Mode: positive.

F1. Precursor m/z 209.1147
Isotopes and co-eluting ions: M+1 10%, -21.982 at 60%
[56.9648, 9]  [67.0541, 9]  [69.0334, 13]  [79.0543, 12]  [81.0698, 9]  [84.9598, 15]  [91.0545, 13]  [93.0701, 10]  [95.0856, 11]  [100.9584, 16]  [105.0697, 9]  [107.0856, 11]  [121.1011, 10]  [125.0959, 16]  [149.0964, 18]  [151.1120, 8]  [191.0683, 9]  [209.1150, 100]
Composition C10H18NaO3+; not identified further. Another ion of the same compound would help confirm this. (p = 0.90). Retention 4.6 min. Energy setting: 60.

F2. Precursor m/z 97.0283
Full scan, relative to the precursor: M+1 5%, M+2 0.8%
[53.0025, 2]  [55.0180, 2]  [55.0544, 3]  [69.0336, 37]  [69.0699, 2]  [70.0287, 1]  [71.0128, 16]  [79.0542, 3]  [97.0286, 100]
Main product ions: 71.0128 C3H3O2+, 69.0336 C4H5O+, 55.0180 C3H3O+, 53.0025 C3HO+. Composition C5H5O2+; not identified further. (p = 1.00). Retention 4.7 min. Energy setting: 60.

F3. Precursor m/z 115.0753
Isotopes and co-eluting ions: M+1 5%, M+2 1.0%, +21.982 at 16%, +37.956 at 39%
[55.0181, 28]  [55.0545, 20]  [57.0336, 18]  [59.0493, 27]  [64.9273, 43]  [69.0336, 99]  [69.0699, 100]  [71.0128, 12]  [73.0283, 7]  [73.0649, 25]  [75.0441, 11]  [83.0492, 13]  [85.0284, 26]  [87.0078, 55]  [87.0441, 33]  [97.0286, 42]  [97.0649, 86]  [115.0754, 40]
Fragment formulas: 69.0699 C5H9+, 69.0336 C4H5O+. Composition C6H11O2+; not identified further. (p = 1.00). Retention 4.6 min. Energy setting: 60.

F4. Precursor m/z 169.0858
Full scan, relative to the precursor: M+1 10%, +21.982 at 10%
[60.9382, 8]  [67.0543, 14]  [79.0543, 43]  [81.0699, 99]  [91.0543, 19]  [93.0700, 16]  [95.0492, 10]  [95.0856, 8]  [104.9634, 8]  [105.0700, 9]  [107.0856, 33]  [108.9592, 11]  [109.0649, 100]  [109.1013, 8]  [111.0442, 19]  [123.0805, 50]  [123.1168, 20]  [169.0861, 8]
Fragment formulas: 123.0805 C8H11O+, 109.0649 C7H9O+, 81.0699 C6H9+, 79.0543 C6H7+. Ion C9H13O3+, likely [M+H]+ of C9H12O3; structure open. (p = 0.82). Retention 4.7 min. Energy setting: 60.
Ranked candidates for C9H12O3 [M+H]+: 3-methyl-2-(3-oxobutyl)-2H-furan-5-one, CC(=O)CCC1OC(=O)C=C1C (0.18); 3,5-dimethyl-5-(2-oxopropyl)furan-2-one, CC(=O)CC1(C)C=C(C)C(=O)O1 (0.03); none of these (0.79)

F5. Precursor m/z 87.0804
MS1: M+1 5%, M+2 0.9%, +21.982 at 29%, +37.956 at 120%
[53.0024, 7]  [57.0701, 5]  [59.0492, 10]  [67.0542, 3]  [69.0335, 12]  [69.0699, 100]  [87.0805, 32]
Fragment formulas: 69.0699 C5H9+, 59.0492 C3H7O+, 57.0701 C4H9+. Ion C5H11O+, likely [M+H]+ of C5H10O; structure open. (p = 0.99). Retention 4.6 min. Energy setting: 60.
Ranked candidates for C5H10O [M+H]+: Cyclopentanol, OC1CCCC1 (0.25); 2-Methyltetrahydrofuran, CC1CCCO1 (0.05); Isoprenol, C=C(C)CCO (0.04); Tetrahydropyran, C1CCOCC1 (0.03); none of these (0.63)

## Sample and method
Source: Cormus domestica
MS platform: Thermo Q Exactive Orbitrap
This injection: method: positive mode, data-dependent top5 MS2; material: fruit; extract: ethanol:water 4:1; time: T3 (ripening stage 3); chromatography: Reversed phase; ACQUITY UPLC BEH C18 (100 x 2.1mm,1.7um)
Data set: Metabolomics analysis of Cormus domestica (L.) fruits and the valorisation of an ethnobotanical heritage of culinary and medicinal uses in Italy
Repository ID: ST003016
